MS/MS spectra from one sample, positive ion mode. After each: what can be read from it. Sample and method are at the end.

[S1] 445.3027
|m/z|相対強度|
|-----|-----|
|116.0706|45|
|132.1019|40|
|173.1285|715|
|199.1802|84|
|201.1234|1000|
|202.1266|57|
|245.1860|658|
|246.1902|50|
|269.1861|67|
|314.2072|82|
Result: Likely formula C21H40N4O6 ([M+H]+, ion C21H41N4O6+). Confidence 0.96. Eluted at 198 s.
Assigned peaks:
314.2072 C15H28N3O4+
269.1861 C14H25N2O3+
245.1860 C12H25N2O3+
201.1234 C9H17N2O3+
199.1802 C11H23N2O+
173.1285 C8H17N2O2+
116.0706 C5H10NO2+

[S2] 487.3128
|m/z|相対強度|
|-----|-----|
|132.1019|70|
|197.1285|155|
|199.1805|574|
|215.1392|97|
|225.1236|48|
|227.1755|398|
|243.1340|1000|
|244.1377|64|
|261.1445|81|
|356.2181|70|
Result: Likely formula C23H42N4O7 ([M+H]+, ion C23H43N4O7+). Confidence 0.95. Eluted at 199 s.
Assigned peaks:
356.2181 C17H30N3O5+
261.1445 C11H21N2O5+
243.1340 C11H19N2O4+
227.1755 C12H23N2O2+
225.1236 C11H17N2O3+
215.1392 C10H19N2O3+
199.1805 C11H23N2O+
197.1285 C10H17N2O2+
132.1019 C6H14NO2+

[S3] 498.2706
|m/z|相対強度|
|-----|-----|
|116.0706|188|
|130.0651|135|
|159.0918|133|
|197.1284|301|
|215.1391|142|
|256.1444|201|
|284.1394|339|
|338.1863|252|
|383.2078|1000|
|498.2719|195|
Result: Likely formula C26H35N5O5 ([M+H]+, ion C26H36N5O5+). Class: Polypeptides. Confidence 1.00. Eluted at 195 s.
Possible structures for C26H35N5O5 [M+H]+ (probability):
CC(C)C(NC(=O)C1CCCN1C(=O)C(N)Cc1c[nH]c2ccccc12)C(=O)N1CCCC1C(=O)O (in silico), p=10%
not listed, p=90%
Assigned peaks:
498.2719 C26H36N5O5+ precursor
383.2078 C21H27N4O3+
338.1863 C20H24N3O2+
284.1394 C16H18N3O2+
256.1444 C15H18N3O+
215.1391 C10H19N2O3+
197.1284 C10H17N2O2+
159.0918 C10H11N2+
130.0651 C9H8N+
116.0706 C5H10NO2+

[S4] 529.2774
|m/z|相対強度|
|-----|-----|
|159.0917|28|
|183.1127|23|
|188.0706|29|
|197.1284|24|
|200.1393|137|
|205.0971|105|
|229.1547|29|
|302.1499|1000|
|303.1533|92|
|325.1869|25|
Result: Likely formula C26H36N6O6 ([M+H]+, ion C26H37N6O6+). Confidence 0.98. Eluted at 201 s.
Possible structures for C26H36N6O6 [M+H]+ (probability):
CCC(C)C(NC(=O)C(N)CC(N)=O)C(=O)N1CCCC1C(=O)NC(Cc1c[nH]c2ccccc12)C(=O)O (in silico), p=14%
CC(C)CC(NC(=O)C(N)CC(N)=O)C(=O)N1CCCC1C(=O)NC(Cc1c[nH]c2ccccc12)C(=O)O (in silico), p=4%
not listed, p=82%
Assigned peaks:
302.1499 C16H20N3O3+
205.0971 C11H13N2O2+
200.1393 C9H18N3O2+

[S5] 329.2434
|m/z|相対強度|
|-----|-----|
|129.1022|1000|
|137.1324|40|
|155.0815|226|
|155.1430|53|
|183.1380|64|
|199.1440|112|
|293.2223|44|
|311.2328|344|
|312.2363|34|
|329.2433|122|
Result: Likely formula C17H32N2O4 ([M+H]+, ion C17H33N2O4+). Confidence 0.93. Eluted at 195 s.
Assigned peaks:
329.2433 C17H33N2O4+ precursor
311.2328 C17H31N2O3+
293.2223 C17H29N2O2+
199.1440 C10H19N2O2+
183.1380 C11H19O2+
155.1430 C10H19O+
155.0815 C7H11N2O2+
137.1324 C10H17+
129.1022 C6H13N2O+

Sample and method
Sample origin: Streptomyces sp.
Mass spectrometer: Q Exactive
Sample: time: 14 days; material: culture extract; medium: ISP-2 agar; extract: methanol; method: C18 reversed phase, positive mode DDA, Q Exactive
Dataset: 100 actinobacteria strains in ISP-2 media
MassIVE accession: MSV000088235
